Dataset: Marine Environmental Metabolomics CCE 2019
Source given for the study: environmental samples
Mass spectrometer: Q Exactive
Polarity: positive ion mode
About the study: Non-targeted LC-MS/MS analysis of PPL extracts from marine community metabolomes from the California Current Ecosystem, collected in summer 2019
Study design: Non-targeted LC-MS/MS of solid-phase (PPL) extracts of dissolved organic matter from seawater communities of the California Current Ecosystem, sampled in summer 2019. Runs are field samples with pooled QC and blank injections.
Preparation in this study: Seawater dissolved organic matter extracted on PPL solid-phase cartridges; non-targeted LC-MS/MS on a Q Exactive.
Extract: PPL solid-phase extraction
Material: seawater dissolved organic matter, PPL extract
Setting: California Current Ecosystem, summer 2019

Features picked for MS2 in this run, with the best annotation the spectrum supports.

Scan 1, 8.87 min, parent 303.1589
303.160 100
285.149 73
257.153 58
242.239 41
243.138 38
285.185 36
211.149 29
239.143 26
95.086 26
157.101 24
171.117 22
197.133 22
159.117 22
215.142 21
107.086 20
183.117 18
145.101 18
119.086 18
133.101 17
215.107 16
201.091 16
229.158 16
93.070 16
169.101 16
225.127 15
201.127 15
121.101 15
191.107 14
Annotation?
The ion is C18H23O4+. (p = 0.96)

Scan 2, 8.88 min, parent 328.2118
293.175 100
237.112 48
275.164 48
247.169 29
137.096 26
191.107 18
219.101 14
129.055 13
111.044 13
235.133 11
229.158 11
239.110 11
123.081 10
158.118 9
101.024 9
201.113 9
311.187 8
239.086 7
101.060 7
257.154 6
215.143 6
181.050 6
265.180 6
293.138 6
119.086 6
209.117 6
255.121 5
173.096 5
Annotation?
C17H30NO5+; most likely C17H26O5 as [M+NH4]+. No structure assigned. (p = 0.98)

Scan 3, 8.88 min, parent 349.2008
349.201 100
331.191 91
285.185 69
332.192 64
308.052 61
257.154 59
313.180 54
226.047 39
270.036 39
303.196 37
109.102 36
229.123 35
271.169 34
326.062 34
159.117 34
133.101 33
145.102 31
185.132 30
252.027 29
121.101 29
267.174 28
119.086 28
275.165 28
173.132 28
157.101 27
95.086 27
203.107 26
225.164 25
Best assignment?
The ion is C20H29O5+. (p = 0.99)

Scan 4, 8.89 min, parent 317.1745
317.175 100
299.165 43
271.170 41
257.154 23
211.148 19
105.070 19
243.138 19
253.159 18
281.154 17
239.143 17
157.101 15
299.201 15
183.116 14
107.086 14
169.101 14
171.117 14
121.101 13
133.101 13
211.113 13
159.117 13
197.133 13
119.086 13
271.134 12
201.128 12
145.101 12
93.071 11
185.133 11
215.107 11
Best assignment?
The ion is C19H25O4+. (p = 1.00)

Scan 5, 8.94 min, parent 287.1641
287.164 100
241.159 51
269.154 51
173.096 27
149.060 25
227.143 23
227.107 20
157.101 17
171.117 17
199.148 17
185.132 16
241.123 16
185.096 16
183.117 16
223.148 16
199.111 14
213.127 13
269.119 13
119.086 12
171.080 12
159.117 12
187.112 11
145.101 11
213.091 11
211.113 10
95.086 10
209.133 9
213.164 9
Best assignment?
The ion is C18H23O3+. (p = 1.00)
